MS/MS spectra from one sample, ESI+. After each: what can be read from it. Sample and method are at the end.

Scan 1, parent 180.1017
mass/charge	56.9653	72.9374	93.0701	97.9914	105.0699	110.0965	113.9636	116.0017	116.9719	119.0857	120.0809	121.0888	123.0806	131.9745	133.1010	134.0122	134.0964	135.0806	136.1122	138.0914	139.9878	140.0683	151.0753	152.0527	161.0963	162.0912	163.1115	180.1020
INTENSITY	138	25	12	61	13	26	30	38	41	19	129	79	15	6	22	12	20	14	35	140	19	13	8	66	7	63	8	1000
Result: Ion formula C10H14NO2+; adduct and structure open. (p = 0.99). RT = 214 s.
Peaks:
93.0701 C7H9+
105.0699 C8H9+
110.0965 C7H12N+
119.0857 C9H11+
120.0809 C8H10N+
121.0888 C8H11N+•
123.0806 C8H11O+
134.0964 C9H12N+
135.0806 C9H11O+
136.1122 C9H14N+
138.0914 C8H12NO+
151.0753 C9H11O2+
162.0912 C10H12NO+
180.1020 C10H14NO2+ precursor

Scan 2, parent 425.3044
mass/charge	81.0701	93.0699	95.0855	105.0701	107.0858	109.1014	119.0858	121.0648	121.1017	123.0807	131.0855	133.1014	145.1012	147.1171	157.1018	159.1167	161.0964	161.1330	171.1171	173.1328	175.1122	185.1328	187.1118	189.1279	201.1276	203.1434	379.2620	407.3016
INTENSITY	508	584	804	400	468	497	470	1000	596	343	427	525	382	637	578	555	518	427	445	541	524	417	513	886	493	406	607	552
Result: Unassigned. RT = 223 s

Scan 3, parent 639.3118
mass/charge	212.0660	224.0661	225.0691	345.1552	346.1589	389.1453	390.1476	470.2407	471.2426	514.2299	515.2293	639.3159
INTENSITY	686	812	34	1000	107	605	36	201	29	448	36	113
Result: No annotation. RT = 231 s

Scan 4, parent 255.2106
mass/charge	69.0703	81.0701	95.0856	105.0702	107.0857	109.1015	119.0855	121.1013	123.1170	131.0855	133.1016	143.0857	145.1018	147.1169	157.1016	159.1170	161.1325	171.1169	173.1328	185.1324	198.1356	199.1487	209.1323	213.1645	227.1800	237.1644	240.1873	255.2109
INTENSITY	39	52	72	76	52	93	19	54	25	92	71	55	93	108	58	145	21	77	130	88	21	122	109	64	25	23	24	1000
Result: Ion formula C19H27+; adduct and structure open. (p = 1.00). RT = 247 s.
Peaks:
69.0703 C5H9+
81.0701 C6H9+
95.0856 C7H11+
105.0702 C8H9+
107.0857 C8H11+
109.1015 C8H13+
119.0855 C9H11+
121.1013 C9H13+
123.1170 C9H15+
131.0855 C10H11+
133.1016 C10H13+
143.0857 C11H11+
145.1018 C11H13+
147.1169 C11H15+
157.1016 C12H13+
159.1170 C12H15+
161.1325 C12H17+
171.1169 C13H15+
173.1328 C13H17+
185.1324 C14H17+
199.1487 C15H19+
213.1645 C16H21+
227.1800 C17H23+
240.1873 C18H24+•
255.2109 C19H27+ precursor

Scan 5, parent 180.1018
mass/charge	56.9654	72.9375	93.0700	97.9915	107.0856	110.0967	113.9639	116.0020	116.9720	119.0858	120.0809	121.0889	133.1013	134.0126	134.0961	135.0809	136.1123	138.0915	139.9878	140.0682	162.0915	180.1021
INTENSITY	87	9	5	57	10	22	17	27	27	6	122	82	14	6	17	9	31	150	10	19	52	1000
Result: Ion formula C10H14NO2+; adduct and structure open. (p = 0.99). RT = 250 s.
Peaks:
107.0856 C8H11+
110.0967 C7H12N+
120.0809 C8H10N+
121.0889 C8H11N+•
134.0961 C9H12N+
135.0809 C9H11O+
136.1123 C9H14N+
138.0915 C8H12NO+
162.0915 C10H12NO+
180.1021 C10H14NO2+ precursor

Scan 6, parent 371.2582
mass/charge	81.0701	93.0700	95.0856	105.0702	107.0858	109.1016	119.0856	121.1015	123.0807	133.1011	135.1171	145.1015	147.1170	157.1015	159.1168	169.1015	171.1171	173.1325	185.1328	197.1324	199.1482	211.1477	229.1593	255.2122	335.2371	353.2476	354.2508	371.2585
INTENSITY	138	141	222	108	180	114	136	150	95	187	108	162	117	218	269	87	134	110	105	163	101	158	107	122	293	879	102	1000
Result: Ion formula C24H35O3+; adduct and structure open. (p = 1.00). RT = 265 s.
Peaks:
81.0701 C6H9+
93.0700 C7H9+
95.0856 C7H11+
105.0702 C8H9+
107.0858 C8H11+
109.1016 C8H13+
119.0856 C9H11+
121.1015 C9H13+
123.0807 C8H11O+
133.1011 C10H13+
135.1171 C10H15+
145.1015 C11H13+
147.1170 C11H15+
157.1015 C12H13+
159.1168 C12H15+
169.1015 C13H13+
171.1171 C13H15+
173.1325 C13H17+
185.1328 C14H17+
197.1324 C15H17+
199.1482 C15H19+
211.1477 C16H19+
229.1593 C16H21O+
335.2371 C24H31O+
353.2476 C24H33O2+
371.2585 C24H35O3+ precursor

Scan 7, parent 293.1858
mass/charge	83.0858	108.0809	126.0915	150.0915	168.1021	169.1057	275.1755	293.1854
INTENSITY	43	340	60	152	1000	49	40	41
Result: Ion formula C16H25N2O3+; adduct and structure open. (p = 0.98). RT = 292 s.
Peaks:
83.0858 C6H11+
108.0809 C7H10N+
126.0915 C7H12NO+
150.0915 C9H12NO+
168.1021 C9H14NO2+
275.1755 C16H23N2O2+
293.1854 C16H25N2O3+ precursor

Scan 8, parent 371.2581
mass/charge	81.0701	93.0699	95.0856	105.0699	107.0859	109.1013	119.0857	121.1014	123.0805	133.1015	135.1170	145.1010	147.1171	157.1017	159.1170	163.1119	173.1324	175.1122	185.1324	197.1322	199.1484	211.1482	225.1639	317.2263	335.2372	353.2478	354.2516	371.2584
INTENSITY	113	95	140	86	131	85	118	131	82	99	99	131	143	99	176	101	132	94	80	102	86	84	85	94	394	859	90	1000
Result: Ion formula C24H35O3+; adduct and structure open. Likely class: Steroids and steroid derivatives. May be an in-source fragment. (p = 1.00). RT = 296 s.
Peaks:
81.0701 C6H9+
93.0699 C7H9+
95.0856 C7H11+
105.0699 C8H9+
107.0859 C8H11+
109.1013 C8H13+
119.0857 C9H11+
121.1014 C9H13+
123.0805 C8H11O+
133.1015 C10H13+
135.1170 C10H15+
145.1010 C11H13+
147.1171 C11H15+
157.1017 C12H13+
159.1170 C12H15+
163.1119 C11H15O+
173.1324 C13H17+
175.1122 C12H15O+
185.1324 C14H17+
197.1322 C15H17+
199.1484 C15H19+
211.1482 C16H19+
225.1639 C17H21+
317.2263 C24H29+
335.2372 C24H31O+
353.2478 C24H33O2+
371.2584 C24H35O3+ precursor

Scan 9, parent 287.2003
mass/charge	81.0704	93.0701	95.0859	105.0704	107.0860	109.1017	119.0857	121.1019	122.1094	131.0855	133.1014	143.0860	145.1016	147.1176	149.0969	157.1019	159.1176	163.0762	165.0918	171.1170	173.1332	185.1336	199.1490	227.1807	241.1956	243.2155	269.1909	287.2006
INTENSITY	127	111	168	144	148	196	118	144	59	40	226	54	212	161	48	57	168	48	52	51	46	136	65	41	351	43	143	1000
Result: Ion formula C19H27O2+; adduct and structure open. (p = 1.00). RT = 297 s.
Peaks:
81.0704 C6H9+
93.0701 C7H9+
95.0859 C7H11+
105.0704 C8H9+
107.0860 C8H11+
109.1017 C8H13+
119.0857 C9H11+
121.1019 C9H13+
131.0855 C10H11+
133.1014 C10H13+
143.0860 C11H11+
145.1016 C11H13+
147.1176 C11H15+
149.0969 C10H13O+
157.1019 C12H13+
159.1176 C12H15+
163.0762 C10H11O2+
165.0918 C10H13O2+
171.1170 C13H15+
173.1332 C13H17+
185.1336 C14H17+
199.1490 C15H19+
227.1807 C17H23+
241.1956 C18H25+
269.1909 C19H25O+
287.2006 C19H27O2+ precursor

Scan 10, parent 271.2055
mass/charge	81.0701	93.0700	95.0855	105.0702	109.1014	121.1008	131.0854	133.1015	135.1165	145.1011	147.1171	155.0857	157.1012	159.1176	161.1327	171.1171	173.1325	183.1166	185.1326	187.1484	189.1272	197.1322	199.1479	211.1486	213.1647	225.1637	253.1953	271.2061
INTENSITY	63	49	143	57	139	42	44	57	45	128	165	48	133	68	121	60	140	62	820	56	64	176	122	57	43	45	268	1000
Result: Ion formula C19H27O+; adduct and structure open. (p = 1.00). RT = 299 s.
Peaks:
81.0701 C6H9+
93.0700 C7H9+
95.0855 C7H11+
105.0702 C8H9+
109.1014 C8H13+
121.1008 C9H13+
131.0854 C10H11+
133.1015 C10H13+
135.1165 C10H15+
145.1011 C11H13+
147.1171 C11H15+
155.0857 C12H11+
157.1012 C12H13+
159.1176 C12H15+
161.1327 C12H17+
171.1171 C13H15+
173.1325 C13H17+
183.1166 C14H15+
185.1326 C14H17+
187.1484 C14H19+
189.1272 C13H17O+
197.1322 C15H17+
199.1479 C15H19+
211.1486 C16H19+
213.1647 C16H21+
225.1637 C17H21+
253.1953 C19H25+
271.2061 C19H27O+ precursor

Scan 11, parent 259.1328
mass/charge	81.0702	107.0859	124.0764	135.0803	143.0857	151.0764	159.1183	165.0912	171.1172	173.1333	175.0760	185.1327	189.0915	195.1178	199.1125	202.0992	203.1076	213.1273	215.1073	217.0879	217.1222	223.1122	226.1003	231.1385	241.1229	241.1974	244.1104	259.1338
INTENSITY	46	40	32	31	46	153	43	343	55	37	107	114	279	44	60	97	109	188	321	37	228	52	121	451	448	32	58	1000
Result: Ion formula C16H19O3+; adduct and structure open. (p = 1.00). RT = 303 s.
Peaks:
81.0702 C6H9+
107.0859 C8H11+
135.0803 C9H11O+
143.0857 C11H11+
151.0764 C9H11O2+
165.0912 C10H13O2+
171.1172 C13H15+
173.1333 C13H17+
175.0760 C11H11O2+
185.1327 C14H17+
189.0915 C12H13O2+
195.1178 C15H15+
199.1125 C14H15O+
202.0992 C13H14O2+•
203.1076 C13H15O2+
213.1273 C15H17O+
215.1073 C14H15O2+
217.1222 C14H17O2+
223.1122 C16H15O+
231.1385 C15H19O2+
241.1229 C16H17O2+
244.1104 C15H16O3+•
259.1338 C16H19O3+ precursor

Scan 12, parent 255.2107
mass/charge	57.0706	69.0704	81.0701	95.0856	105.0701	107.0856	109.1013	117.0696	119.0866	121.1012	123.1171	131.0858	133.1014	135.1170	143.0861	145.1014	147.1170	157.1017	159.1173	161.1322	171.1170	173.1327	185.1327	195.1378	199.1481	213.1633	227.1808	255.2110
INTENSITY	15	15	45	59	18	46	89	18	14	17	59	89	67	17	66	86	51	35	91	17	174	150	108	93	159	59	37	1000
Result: Ion formula C19H27+; adduct and structure open. (p = 0.99). RT = 303 s.
Peaks:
57.0706 C4H9+
69.0704 C5H9+
81.0701 C6H9+
95.0856 C7H11+
105.0701 C8H9+
107.0856 C8H11+
109.1013 C8H13+
117.0696 C9H9+
119.0866 C9H11+
121.1012 C9H13+
123.1171 C9H15+
131.0858 C10H11+
133.1014 C10H13+
135.1170 C10H15+
143.0861 C11H11+
145.1014 C11H13+
147.1170 C11H15+
157.1017 C12H13+
159.1173 C12H15+
161.1322 C12H17+
171.1170 C13H15+
173.1327 C13H17+
185.1327 C14H17+
199.1481 C15H19+
213.1633 C16H21+
255.2110 C19H27+ precursor

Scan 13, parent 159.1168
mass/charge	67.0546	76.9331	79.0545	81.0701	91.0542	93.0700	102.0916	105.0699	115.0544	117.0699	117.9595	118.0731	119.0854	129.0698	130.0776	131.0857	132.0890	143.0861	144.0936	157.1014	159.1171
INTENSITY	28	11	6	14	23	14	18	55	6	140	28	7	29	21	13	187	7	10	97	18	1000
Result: Ion formula C12H15+; adduct and structure open. (p = 1.00). RT = 314 s.
Peaks:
67.0546 C5H7+
81.0701 C6H9+
91.0542 C7H7+
93.0700 C7H9+
105.0699 C8H9+
117.0699 C9H9+
119.0854 C9H11+
129.0698 C10H9+
131.0857 C10H11+
143.0861 C11H11+
144.0936 C11H12+•
159.1171 C12H15+ precursor

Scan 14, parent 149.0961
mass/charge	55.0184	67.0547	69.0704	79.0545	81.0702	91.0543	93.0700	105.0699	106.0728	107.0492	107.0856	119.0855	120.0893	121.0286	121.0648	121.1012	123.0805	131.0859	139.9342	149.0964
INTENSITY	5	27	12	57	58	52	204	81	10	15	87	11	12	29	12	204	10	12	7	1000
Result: Ion formula C10H13O+; adduct and structure open. (p = 1.00). RT = 321 s.
Peaks:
67.0547 C5H7+
69.0704 C5H9+
79.0545 C6H7+
81.0702 C6H9+
91.0543 C7H7+
93.0700 C7H9+
105.0699 C8H9+
107.0492 C7H7O+
107.0856 C8H11+
119.0855 C9H11+
121.0648 C8H9O+
121.1012 C9H13+
123.0805 C8H11O+
131.0859 C10H11+
149.0964 C10H13O+ precursor

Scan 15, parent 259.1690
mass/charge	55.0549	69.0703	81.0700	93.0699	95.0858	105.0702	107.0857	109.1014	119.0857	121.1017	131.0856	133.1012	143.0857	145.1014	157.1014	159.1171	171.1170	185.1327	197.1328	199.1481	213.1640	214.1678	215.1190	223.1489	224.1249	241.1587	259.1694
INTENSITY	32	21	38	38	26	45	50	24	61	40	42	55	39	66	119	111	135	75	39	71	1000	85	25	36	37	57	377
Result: Ion formula C17H23O2+; adduct and structure open. (p = 1.00). RT = 324 s.
Structure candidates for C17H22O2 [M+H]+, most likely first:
10% C=C1CCC2C(OC(=O)C23CC3C)C2C(=C)CCC12
90% other
Peaks:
105.0702 C8H9+
107.0857 C8H11+
119.0857 C9H11+
131.0856 C10H11+
133.1012 C10H13+
145.1014 C11H13+
157.1014 C12H13+
159.1171 C12H15+
171.1170 C13H15+
185.1327 C14H17+
199.1481 C15H19+
213.1640 C16H21+
241.1587 C17H21O+
259.1694 C17H23O2+ precursor

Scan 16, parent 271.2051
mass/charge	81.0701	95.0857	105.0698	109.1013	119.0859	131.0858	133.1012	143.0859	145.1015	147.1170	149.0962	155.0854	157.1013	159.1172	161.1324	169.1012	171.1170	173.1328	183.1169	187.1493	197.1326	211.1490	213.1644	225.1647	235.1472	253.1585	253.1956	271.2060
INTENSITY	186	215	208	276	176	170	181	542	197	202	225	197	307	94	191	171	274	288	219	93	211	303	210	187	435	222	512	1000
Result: Ion formula C19H27O+; adduct and structure open. (p = 1.00). RT = 329 s.
Peaks:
81.0701 C6H9+
95.0857 C7H11+
105.0698 C8H9+
109.1013 C8H13+
119.0859 C9H11+
131.0858 C10H11+
133.1012 C10H13+
143.0859 C11H11+
145.1015 C11H13+
147.1170 C11H15+
149.0962 C10H13O+
155.0854 C12H11+
157.1013 C12H13+
159.1172 C12H15+
161.1324 C12H17+
169.1012 C13H13+
171.1170 C13H15+
173.1328 C13H17+
183.1169 C14H15+
187.1493 C14H19+
197.1326 C15H17+
211.1490 C16H19+
213.1644 C16H21+
225.1647 C17H21+
253.1956 C19H25+
271.2060 C19H27O+ precursor

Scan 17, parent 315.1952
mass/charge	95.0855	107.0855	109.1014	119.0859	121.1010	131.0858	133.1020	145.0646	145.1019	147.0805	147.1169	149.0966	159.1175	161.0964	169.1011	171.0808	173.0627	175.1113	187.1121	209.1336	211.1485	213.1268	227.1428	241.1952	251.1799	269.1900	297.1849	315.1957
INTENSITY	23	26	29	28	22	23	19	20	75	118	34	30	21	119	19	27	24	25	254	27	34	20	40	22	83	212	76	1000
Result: Ion formula C20H27O3+; adduct and structure open. Likely class: Prenol lipids. (p = 1.00). RT = 333 s.
Peaks:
95.0855 C7H11+
107.0855 C8H11+
109.1014 C8H13+
119.0859 C9H11+
121.1010 C9H13+
131.0858 C10H11+
133.1020 C10H13+
145.0646 C10H9O+
145.1019 C11H13+
147.0805 C10H11O+
147.1169 C11H15+
149.0966 C10H13O+
159.1175 C12H15+
161.0964 C11H13O+
169.1011 C13H13+
171.0808 C12H11O+
175.1113 C12H15O+
187.1121 C13H15O+
209.1336 C16H17+
211.1485 C16H19+
213.1268 C15H17O+
227.1428 C16H19O+
241.1952 C18H25+
251.1799 C19H23+
269.1900 C19H25O+
297.1849 C20H25O2+
315.1957 C20H27O3+ precursor

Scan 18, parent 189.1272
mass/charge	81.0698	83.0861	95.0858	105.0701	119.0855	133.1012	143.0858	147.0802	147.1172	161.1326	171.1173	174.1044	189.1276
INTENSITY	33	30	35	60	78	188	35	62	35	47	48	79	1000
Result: Ion formula C13H17O+; adduct and structure open. (p = 1.00). RT = 337 s.
Peaks:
81.0698 C6H9+
83.0861 C6H11+
95.0858 C7H11+
105.0701 C8H9+
119.0855 C9H11+
133.1012 C10H13+
143.0858 C11H11+
147.0802 C10H11O+
147.1172 C11H15+
161.1326 C12H17+
171.1173 C13H15+
174.1044 C12H14O+•
189.1276 C13H17O+ precursor

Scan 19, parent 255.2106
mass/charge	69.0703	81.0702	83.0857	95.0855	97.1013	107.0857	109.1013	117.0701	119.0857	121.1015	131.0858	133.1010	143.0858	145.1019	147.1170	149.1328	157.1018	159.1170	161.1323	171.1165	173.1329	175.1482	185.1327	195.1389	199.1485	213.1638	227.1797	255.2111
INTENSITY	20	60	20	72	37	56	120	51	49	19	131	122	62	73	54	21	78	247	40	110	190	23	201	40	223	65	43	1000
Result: Ion formula C19H27+; adduct and structure open. (p = 1.00). RT = 342 s.
Peaks:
69.0703 C5H9+
81.0702 C6H9+
83.0857 C6H11+
95.0855 C7H11+
97.1013 C7H13+
107.0857 C8H11+
109.1013 C8H13+
117.0701 C9H9+
119.0857 C9H11+
121.1015 C9H13+
131.0858 C10H11+
133.1010 C10H13+
143.0858 C11H11+
145.1019 C11H13+
147.1170 C11H15+
149.1328 C11H17+
157.1018 C12H13+
159.1170 C12H15+
161.1323 C12H17+
171.1165 C13H15+
173.1329 C13H17+
175.1482 C13H19+
185.1327 C14H17+
199.1485 C15H19+
213.1638 C16H21+
227.1797 C17H23+
255.2111 C19H27+ precursor

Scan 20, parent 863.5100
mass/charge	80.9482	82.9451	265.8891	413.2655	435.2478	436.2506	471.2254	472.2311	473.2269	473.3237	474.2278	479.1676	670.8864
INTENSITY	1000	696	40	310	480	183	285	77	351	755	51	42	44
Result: No confident match or formula. RT = 348 s

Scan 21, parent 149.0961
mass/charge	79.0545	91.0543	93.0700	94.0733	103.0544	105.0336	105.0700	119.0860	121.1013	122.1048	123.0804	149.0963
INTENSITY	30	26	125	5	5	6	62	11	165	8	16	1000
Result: Ion formula C10H13O+; adduct and structure open. (p = 1.00). RT = 352 s.
Peaks:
79.0545 C6H7+
91.0543 C7H7+
93.0700 C7H9+
105.0700 C8H9+
119.0860 C9H11+
121.1013 C9H13+
123.0804 C8H11O+
149.0963 C10H13O+ precursor

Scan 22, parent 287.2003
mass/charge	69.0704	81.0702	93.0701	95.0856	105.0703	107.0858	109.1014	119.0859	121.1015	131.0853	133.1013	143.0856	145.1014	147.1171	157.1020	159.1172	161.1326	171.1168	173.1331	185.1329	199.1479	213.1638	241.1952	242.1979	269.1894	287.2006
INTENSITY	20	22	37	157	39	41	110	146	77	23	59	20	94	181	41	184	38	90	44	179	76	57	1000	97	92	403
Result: Ion formula C19H27O2+; adduct and structure open. (p = 1.00). RT = 353 s.
Peaks:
95.0856 C7H11+
107.0858 C8H11+
109.1014 C8H13+
119.0859 C9H11+
121.1015 C9H13+
133.1013 C10H13+
145.1014 C11H13+
147.1171 C11H15+
157.1020 C12H13+
159.1172 C12H15+
171.1168 C13H15+
173.1331 C13H17+
185.1329 C14H17+
199.1479 C15H19+
213.1638 C16H21+
241.1952 C18H25+
269.1894 C19H25O+
287.2006 C19H27O2+ precursor

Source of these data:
Sample origin: Rattus norvegicus
Instrument: Q Exactive
Preparation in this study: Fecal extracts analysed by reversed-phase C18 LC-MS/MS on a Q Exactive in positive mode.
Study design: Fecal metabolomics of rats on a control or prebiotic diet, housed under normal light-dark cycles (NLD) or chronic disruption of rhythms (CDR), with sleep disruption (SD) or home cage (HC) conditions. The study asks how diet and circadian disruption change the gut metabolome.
Setting: normal light-dark cycle
Treatment: control diet
Material: feces
Title: ONR Primary - Rat - fecal
Keywords: ONR, Stool, metabolomics, sleep, GNPS
